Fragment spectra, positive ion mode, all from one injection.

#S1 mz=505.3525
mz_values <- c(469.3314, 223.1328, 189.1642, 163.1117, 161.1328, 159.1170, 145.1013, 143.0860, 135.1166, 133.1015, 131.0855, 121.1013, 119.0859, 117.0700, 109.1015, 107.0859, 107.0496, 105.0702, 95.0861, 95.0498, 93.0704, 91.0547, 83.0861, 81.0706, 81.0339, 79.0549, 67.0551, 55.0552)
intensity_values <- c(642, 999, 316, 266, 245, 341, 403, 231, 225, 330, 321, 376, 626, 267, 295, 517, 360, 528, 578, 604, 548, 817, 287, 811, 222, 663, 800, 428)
assignment <- c("C30H45O4+ (2 H2O lost)", "C13H19O3+", "C14H21+", "C11H15O+", "C12H17+", "C12H15+", "C11H13+", "C11H11+", "C10H15+", "C10H13+", "C10H11+", "C9H13+", "C9H11+", "C9H9+", "C8H13+", "C8H11+", "C7H7O+", "C8H9+", "C7H11+", "C6H7O+", "C7H9+", "C7H7+", "C6H11+", "C6H9+", "C5H5O+", "C6H7+", "C5H7+", "C4H7+")
The ion is C30H49O6+. CE 27.5.

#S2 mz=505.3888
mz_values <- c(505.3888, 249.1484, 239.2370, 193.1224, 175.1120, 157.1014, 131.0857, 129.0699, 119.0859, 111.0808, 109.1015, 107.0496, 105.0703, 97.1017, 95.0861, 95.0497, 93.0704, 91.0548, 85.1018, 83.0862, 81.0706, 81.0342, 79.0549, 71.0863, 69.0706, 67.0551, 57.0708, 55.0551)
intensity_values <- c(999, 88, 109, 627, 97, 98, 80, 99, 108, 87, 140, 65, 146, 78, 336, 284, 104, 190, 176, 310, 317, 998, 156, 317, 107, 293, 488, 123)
assignment <- c("C31H53O5+ precursor", "C15H21O3+", "C16H31O+", "C12H17O2+", "C12H15O+", "C12H13+", "C10H11+", "C10H9+", "C9H11+", "C7H11O+", "C8H13+", "C7H7O+", "C8H9+", "C7H13+", "C7H11+", "C6H7O+", "C7H9+", "C7H7+", "C6H13+", "C6H11+", "C6H9+", "C5H5O+", "C6H7+", "C5H11+", "C5H9+", "C5H7+", "C4H9+", "C4H7+")
The ion is C31H53O5+. CE 27.5.

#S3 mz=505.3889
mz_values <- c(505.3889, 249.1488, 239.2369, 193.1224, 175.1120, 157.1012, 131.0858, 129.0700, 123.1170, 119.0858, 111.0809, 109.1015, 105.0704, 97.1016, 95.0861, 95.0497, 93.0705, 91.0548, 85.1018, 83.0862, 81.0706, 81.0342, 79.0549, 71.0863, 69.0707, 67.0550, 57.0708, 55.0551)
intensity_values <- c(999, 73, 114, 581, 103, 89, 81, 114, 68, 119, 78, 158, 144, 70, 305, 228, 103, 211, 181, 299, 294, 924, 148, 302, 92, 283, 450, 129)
assignment <- c("C31H53O5+ precursor", "C15H21O3+", "C16H31O+", "C12H17O2+", "C12H15O+", "C12H13+", "C10H11+", "C10H9+", "C9H15+", "C9H11+", "C7H11O+", "C8H13+", "C8H9+", "C7H13+", "C7H11+", "C6H7O+", "C7H9+", "C7H7+", "C6H13+", "C6H11+", "C6H9+", "C5H5O+", "C6H7+", "C5H11+", "C5H9+", "C5H7+", "C4H9+", "C4H7+")
The ion is C31H53O5+. CE 27.5.

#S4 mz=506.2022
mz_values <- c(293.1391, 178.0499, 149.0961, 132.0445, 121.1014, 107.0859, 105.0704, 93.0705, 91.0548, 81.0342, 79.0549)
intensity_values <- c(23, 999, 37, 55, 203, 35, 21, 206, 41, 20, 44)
assignment <- c(NA, "C9H8NO3+", NA, "C8H6NO+", "C9H13+", NA, NA, "C7H9+", "C7H7+", NA, "C6H7+")
Ion formula probably C25H32NO10+. CE 27.5.

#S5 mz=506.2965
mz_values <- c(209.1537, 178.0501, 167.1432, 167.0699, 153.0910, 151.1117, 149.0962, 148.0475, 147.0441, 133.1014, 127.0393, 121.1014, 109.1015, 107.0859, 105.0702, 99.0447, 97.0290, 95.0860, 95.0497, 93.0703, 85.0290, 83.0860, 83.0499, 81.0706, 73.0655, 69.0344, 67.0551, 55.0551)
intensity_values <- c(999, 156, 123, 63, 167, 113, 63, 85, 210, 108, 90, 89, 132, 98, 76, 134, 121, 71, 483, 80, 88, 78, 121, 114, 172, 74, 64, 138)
assignment <- c("C13H21O2+", "C9H8NO3+", "C11H19O+", "C9H11O3+", "C9H13O2+", "C10H15O+", "C10H13O+", NA, "C9H7O2+", "C10H13+", "C6H7O3+", "C9H13+", "C8H13+", "C8H11+", "C8H9+", "C5H7O2+", "C5H5O2+", "C7H11+", "C6H7O+", "C7H9+", "C4H5O2+", "C6H11+", "C5H7O+", "C6H9+", "C4H9O+", "C4H5O+", "C5H7+", "C4H7+")
Ion C24H44NO10+, likely [M+NH4]+ of C24H40O10; structure open. CE 27.5.

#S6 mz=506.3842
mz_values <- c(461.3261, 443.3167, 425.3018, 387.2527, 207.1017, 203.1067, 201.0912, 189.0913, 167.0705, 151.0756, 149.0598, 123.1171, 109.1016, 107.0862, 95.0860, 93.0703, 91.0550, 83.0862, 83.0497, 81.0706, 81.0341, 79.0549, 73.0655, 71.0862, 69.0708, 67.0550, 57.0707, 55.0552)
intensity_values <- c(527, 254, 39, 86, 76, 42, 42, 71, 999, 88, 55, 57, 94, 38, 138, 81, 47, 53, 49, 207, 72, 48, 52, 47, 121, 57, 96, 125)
assignment <- c("C28H45O5+ (C2H7N lost)", "C28H43O4+ (C2H9NO lost)", NA, NA, "C12H15O3+", "C13H15O2+", "C13H13O2+", "C12H13O2+", "C9H11O3+", "C9H11O2+", "C9H9O2+", "C9H15+", "C8H13+", NA, "C7H11+", "C7H9+", "C7H7+", "C6H11+", "C5H7O+", "C6H9+", "C5H5O+", "C6H7+", "C4H9O+", "C5H11+", "C5H9+", "C5H7+", "C4H9+", "C4H7+")
The ion is C30H52NO5+. CE 27.5.

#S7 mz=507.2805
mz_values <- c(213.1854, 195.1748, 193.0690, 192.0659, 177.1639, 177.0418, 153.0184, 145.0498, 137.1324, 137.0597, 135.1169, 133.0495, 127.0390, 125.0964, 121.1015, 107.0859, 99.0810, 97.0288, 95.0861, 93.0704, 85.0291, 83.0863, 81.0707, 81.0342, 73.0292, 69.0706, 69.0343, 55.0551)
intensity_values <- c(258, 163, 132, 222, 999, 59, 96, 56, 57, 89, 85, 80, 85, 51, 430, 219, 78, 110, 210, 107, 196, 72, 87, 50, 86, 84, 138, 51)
assignment <- c("C13H25O2+", "C13H23O+", NA, NA, "C13H21+", NA, "C7H5O4+", "C6H9O4+", "C10H17+", "C8H9O2+", "C10H15+", "C5H9O4+", "C6H7O3+", "C8H13O+", "C9H13+", "C8H11+", "C6H11O+", "C5H5O2+", "C7H11+", "C7H9+", "C4H5O2+", "C6H11+", "C6H9+", "C5H5O+", "C3H5O2+", "C5H9+", "C4H5O+", "C4H7+")
The ion is C24H43O11+. CE 27.5.

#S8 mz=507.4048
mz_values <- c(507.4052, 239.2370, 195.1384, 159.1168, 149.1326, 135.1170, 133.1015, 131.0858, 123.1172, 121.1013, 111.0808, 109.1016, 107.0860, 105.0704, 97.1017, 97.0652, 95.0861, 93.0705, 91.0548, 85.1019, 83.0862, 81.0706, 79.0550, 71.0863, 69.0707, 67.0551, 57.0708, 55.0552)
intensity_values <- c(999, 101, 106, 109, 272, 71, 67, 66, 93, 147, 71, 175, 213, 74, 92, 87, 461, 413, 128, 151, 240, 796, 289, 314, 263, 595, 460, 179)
assignment <- c("C31H55O5+ precursor", "C16H31O+", "C12H19O2+", "C12H15+", "C11H17+", "C10H15+", "C10H13+", "C10H11+", "C9H15+", "C9H13+", "C7H11O+", "C8H13+", "C8H11+", "C8H9+", "C7H13+", "C6H9O+", "C7H11+", "C7H9+", "C7H7+", "C6H13+", "C6H11+", "C6H9+", "C6H7+", "C5H11+", "C5H9+", "C5H7+", "C4H9+", "C4H7+")
Ion formula probably C31H55O5+. CE 27.5.

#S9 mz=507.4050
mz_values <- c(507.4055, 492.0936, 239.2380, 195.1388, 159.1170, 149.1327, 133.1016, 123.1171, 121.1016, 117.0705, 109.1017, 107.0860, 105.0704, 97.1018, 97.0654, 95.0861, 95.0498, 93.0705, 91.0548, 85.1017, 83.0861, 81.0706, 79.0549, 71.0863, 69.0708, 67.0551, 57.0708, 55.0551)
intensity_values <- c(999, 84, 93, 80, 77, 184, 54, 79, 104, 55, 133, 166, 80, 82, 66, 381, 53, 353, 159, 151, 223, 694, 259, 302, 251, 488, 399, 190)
assignment <- c("C31H55O5+ precursor", NA, "C16H31O+", "C12H19O2+", "C12H15+", "C11H17+", "C10H13+", "C9H15+", "C9H13+", "C9H9+", "C8H13+", "C8H11+", "C8H9+", "C7H13+", "C6H9O+", "C7H11+", "C6H7O+", "C7H9+", "C7H7+", "C6H13+", "C6H11+", "C6H9+", "C6H7+", "C5H11+", "C5H9+", "C5H7+", "C4H9+", "C4H7+")
Ion formula probably C31H55O5+. CE 27.5.

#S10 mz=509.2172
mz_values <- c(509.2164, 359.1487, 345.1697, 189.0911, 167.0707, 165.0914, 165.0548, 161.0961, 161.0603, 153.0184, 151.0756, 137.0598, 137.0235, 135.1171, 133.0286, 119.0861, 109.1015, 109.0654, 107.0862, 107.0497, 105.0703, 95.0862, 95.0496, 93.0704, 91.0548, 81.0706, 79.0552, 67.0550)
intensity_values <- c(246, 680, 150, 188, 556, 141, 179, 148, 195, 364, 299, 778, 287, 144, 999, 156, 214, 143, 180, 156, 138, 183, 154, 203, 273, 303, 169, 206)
assignment <- c("C29H33O8+ precursor", "C20H23O6+", "C20H25O5+", "C12H13O2+", "C9H11O3+", "C10H13O2+", "C9H9O3+", "C11H13O+", "C10H9O2+", "C7H5O4+", "C9H11O2+", "C8H9O2+", "C7H5O3+", "C10H15+", "C8H5O2+", "C9H11+", "C8H13+", "C7H9O+", "C8H11+", "C7H7O+", "C8H9+", "C7H11+", "C6H7O+", "C7H9+", "C7H7+", "C6H9+", "C6H7+", "C5H7+")
Formula only (level 4): C29H32O8, [M+H]+. CE 27.5.

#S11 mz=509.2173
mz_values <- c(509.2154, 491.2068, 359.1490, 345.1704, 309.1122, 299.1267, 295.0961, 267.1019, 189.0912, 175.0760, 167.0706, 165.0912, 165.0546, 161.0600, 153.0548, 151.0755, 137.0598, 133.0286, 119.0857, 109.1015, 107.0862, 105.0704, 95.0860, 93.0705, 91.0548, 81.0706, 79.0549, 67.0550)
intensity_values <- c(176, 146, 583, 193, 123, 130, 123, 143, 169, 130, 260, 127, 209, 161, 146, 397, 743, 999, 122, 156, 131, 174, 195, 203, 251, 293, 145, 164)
assignment <- c("C29H33O8+ precursor", "C29H31O7+ (H2O lost)", "C20H23O6+", "C20H25O5+", "C19H17O4+", NA, "C18H15O4+", "C17H15O3+", "C12H13O2+", "C11H11O2+", "C9H11O3+", "C10H13O2+", "C9H9O3+", "C10H9O2+", "C8H9O3+", "C9H11O2+", "C8H9O2+", "C8H5O2+", "C9H11+", "C8H13+", "C8H11+", "C8H9+", "C7H11+", "C7H9+", "C7H7+", "C6H9+", "C6H7+", "C5H7+")
C29H33O8+ fits the precursor and fragments; [M+H]+ of C29H32O8. Structure not assigned. CE 27.5.

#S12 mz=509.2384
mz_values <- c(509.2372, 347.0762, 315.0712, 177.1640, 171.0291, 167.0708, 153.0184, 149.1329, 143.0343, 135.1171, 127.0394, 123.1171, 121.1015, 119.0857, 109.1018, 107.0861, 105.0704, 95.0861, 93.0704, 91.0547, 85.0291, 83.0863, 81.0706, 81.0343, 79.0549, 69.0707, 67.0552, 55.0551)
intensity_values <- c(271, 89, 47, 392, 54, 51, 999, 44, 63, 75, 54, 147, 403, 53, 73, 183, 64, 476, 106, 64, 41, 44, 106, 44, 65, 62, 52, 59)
assignment <- c("C26H37O10+ precursor", NA, NA, "C13H21+", "C7H7O5+", NA, "C7H5O4+", "C11H17+", "C6H7O4+", "C10H15+", "C6H7O3+", "C9H15+", "C9H13+", "C9H11+", "C8H13+", "C8H11+", "C8H9+", "C7H11+", "C7H9+", "C7H7+", "C4H5O2+", "C6H11+", "C6H9+", "C5H5O+", "C6H7+", "C5H9+", "C5H7+", "C4H7+")
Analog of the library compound (CC1=CC(=O)CC(C)(C)C1CCC(C)OC1OC(COC(=O)c2cc(O)c(O)c(O)c2)C(O)C(O)C1O); mass difference -15.9949, -O. Ion C26H37O10+, neutral C26H36O10. Reads as one oxygen fewer (a deoxy form). Treat the relationship as a lead only. CE 27.5.

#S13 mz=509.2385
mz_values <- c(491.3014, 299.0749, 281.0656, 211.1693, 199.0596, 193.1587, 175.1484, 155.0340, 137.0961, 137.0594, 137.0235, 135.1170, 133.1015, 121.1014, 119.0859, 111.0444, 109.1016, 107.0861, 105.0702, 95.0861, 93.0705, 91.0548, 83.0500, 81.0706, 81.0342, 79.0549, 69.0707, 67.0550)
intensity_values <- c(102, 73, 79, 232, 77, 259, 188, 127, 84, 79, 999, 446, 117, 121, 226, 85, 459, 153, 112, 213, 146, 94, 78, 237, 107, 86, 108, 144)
assignment <- c(NA, NA, NA, NA, NA, "C13H21O+", "C13H19+", "C7H7O4+", "C9H13O+", NA, "C7H5O3+", "C10H15+", "C10H13+", "C9H13+", "C9H11+", "C6H7O2+", "C8H13+", "C8H11+", "C8H9+", "C7H11+", "C7H9+", "C7H7+", "C5H7O+", "C6H9+", "C5H5O+", "C6H7+", "C5H9+", "C5H7+")
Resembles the [M+H]+ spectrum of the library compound (CC1=CC(=O)CC(C)(C)C1CCC(C)OC1OC(COC(=O)c2cc(O)c(O)c(O)c2)C(O)C(O)C1O, m/z 525.2330); the precursor differs by -O. So [M+H]+ of C26H36O10. Suggests one oxygen fewer (a deoxy form). The scaffold is a hypothesis. CE 27.5.

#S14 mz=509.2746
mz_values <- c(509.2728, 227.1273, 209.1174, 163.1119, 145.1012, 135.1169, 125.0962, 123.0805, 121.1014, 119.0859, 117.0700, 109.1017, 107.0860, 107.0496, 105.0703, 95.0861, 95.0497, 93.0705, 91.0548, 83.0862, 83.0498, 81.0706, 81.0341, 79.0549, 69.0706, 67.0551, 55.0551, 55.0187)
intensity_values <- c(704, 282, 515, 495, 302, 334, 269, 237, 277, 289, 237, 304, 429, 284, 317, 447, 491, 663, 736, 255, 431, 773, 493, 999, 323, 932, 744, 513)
assignment <- c("C27H41O9+ precursor", "C12H19O4+", "C12H17O3+", "C11H15O+", "C11H13+", "C10H15+", "C8H13O+", "C8H11O+", "C9H13+", "C9H11+", "C9H9+", "C8H13+", "C8H11+", "C7H7O+", "C8H9+", "C7H11+", "C6H7O+", "C7H9+", "C7H7+", "C6H11+", "C5H7O+", "C6H9+", "C5H5O+", "C6H7+", "C5H9+", "C5H7+", "C4H7+", "C3H3O+")
The ion is C27H41O9+. CE 27.5.

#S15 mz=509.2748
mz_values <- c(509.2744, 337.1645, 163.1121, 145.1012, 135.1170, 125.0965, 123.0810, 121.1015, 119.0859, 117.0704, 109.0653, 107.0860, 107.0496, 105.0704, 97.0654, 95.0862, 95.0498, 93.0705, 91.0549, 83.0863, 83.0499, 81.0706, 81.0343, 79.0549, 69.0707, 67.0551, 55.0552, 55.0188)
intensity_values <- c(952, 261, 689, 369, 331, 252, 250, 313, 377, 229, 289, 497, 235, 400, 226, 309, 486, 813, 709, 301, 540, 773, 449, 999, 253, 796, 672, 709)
assignment <- c("C27H41O9+ precursor", "C18H25O6+", "C11H15O+", "C11H13+", "C10H15+", "C8H13O+", "C8H11O+", "C9H13+", "C9H11+", "C9H9+", "C7H9O+", "C8H11+", "C7H7O+", "C8H9+", "C6H9O+", "C7H11+", "C6H7O+", "C7H9+", "C7H7+", "C6H11+", "C5H7O+", "C6H9+", "C5H5O+", "C6H7+", "C5H9+", "C5H7+", "C4H7+", "C3H3O+")
The ion is C27H41O9+. CE 27.5.

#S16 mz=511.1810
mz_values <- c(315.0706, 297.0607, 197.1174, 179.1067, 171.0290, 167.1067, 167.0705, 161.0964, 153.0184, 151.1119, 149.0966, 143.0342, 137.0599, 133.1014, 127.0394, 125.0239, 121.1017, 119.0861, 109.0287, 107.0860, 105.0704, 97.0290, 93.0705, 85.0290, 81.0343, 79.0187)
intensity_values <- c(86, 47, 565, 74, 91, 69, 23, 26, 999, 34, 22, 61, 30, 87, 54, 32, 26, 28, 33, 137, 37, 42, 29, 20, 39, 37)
assignment <- c(NA, "C13H13O8+", "C11H17O3+", "C11H15O2+", "C7H7O5+", "C10H15O2+", NA, NA, "C7H5O4+", NA, NA, "C6H7O4+", NA, "C10H13+", "C6H7O3+", NA, NA, NA, NA, "C8H11+", NA, "C5H5O2+", NA, NA, NA, NA)
Ion C24H31O12+, likely [M+H]+ of C24H30O12; structure open. CE 27.5.

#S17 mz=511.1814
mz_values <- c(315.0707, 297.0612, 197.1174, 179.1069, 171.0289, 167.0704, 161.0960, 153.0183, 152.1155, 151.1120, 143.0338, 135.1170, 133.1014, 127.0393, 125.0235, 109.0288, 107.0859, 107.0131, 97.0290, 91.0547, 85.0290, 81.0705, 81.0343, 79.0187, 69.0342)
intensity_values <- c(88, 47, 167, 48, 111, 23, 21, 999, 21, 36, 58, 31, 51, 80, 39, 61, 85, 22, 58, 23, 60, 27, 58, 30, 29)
assignment <- c("C13H15O9+", "C13H13O8+", "C11H17O3+", "C11H15O2+", "C7H7O5+", NA, NA, "C7H5O4+", NA, NA, "C6H7O4+", NA, "C10H13+", "C6H7O3+", NA, "C6H5O2+", "C8H11+", NA, "C5H5O2+", NA, "C4H5O2+", NA, "C5H5O+", NA, NA)
Ion C24H31O12+, likely [M+H]+ of C24H30O12; structure open. CE 27.5.

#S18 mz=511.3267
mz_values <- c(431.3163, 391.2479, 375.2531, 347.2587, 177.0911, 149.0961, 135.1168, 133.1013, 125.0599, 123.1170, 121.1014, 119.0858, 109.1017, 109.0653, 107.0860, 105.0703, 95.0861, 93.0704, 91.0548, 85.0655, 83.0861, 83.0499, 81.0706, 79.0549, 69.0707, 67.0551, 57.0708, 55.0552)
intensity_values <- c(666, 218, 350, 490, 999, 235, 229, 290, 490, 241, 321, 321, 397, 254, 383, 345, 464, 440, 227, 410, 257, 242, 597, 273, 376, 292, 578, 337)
assignment <- c("C27H43O4+ (CH4O4 lost)", "C23H35O5+", "C23H35O4+", "C22H35O3+", "C11H13O2+", "C10H13O+", "C10H15+", "C10H13+", "C7H9O2+", "C9H15+", "C9H13+", "C9H11+", "C8H13+", "C7H9O+", "C8H11+", "C8H9+", "C7H11+", "C7H9+", "C7H7+", "C5H9O+", "C6H11+", "C5H7O+", "C6H9+", "C6H7+", "C5H9+", "C5H7+", "C4H9+", "C4H7+")
The ion is C28H47O8+. CE 27.5.

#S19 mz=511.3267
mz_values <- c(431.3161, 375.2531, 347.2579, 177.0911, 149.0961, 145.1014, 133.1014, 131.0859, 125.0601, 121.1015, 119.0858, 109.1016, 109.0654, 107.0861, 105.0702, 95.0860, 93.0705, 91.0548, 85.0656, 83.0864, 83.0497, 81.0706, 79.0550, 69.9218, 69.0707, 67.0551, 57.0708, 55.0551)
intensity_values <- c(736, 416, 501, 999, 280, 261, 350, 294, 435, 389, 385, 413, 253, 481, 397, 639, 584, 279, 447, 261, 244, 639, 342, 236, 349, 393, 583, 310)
assignment <- c("C27H43O4+ (CH4O4 lost)", "C23H35O4+", "C22H35O3+", "C11H13O2+", "C10H13O+", "C11H13+", "C10H13+", "C10H11+", "C7H9O2+", "C9H13+", "C9H11+", "C8H13+", "C7H9O+", "C8H11+", "C8H9+", "C7H11+", "C7H9+", "C7H7+", "C5H9O+", "C6H11+", "C5H7O+", "C6H9+", "C6H7+", NA, "C5H9+", "C5H7+", "C4H9+", "C4H7+")
The ion is C28H47O8+. CE 27.5.

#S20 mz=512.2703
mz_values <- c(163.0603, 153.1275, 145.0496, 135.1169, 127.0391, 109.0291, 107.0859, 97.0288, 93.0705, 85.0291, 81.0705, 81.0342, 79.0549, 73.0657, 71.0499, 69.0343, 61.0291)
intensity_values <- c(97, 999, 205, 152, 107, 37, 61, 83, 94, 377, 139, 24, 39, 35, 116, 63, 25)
assignment <- c("C6H11O5+", "C10H17O+", "C6H9O4+", "C10H15+", "C6H7O3+", NA, "C8H11+", "C5H5O2+", "C7H9+", "C4H5O2+", "C6H9+", NA, NA, NA, "C4H7O+", "C4H5O+", NA)
Ion C22H42NO12+, likely [M+NH4]+ of C22H38O12; structure open. CE 27.5.

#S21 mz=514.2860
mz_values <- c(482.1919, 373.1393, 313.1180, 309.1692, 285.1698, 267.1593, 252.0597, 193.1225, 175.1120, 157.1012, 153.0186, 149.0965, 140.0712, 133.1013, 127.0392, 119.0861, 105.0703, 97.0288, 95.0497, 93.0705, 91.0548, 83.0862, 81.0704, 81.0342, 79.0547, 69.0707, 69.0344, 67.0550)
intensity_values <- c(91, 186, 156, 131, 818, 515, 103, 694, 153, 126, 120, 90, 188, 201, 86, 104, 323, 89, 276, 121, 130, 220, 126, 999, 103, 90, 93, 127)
assignment <- c(NA, NA, NA, NA, NA, "C15H23O4+", NA, "C12H17O2+", "C12H15O+", "C12H13+", "C7H5O4+", "C10H13O+", NA, "C10H13+", "C6H7O3+", "C9H11+", "C8H9+", "C5H5O2+", "C6H7O+", "C7H9+", "C7H7+", "C6H11+", "C6H9+", "C5H5O+", "C6H7+", "C5H9+", "C4H5O+", "C5H7+")
Ion C22H44NO12+, likely [M+NH4]+ of C22H40O12; structure open. CE 27.5.

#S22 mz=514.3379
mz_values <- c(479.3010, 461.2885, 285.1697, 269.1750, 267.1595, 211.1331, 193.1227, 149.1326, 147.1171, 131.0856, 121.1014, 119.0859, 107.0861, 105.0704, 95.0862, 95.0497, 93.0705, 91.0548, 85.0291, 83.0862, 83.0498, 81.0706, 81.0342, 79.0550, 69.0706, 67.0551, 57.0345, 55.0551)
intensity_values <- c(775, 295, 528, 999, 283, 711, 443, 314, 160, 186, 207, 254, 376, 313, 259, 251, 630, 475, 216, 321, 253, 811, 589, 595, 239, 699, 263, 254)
assignment <- c("C27H43O7+ (H2O + NH3 lost)", NA, "C15H25O5+", "C15H25O4+", "C15H23O4+", "C12H19O3+", "C12H17O2+", "C11H17+", "C11H15+", "C10H11+", "C9H13+", "C9H11+", "C8H11+", "C8H9+", "C7H11+", "C6H7O+", "C7H9+", "C7H7+", "C4H5O2+", "C6H11+", "C5H7O+", "C6H9+", "C5H5O+", "C6H7+", "C5H9+", "C5H7+", "C3H5O+", "C4H7+")
Ion C27H48NO8+, likely [M+NH4]+ of C27H44O8; structure open. CE 27.5.

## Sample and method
Species named by the depositors: Syzygium hancei
Acquired on: Q Exactive
Dataset: Reference metabolome of Syzygium hancei, several tissues, redundant spectra removed
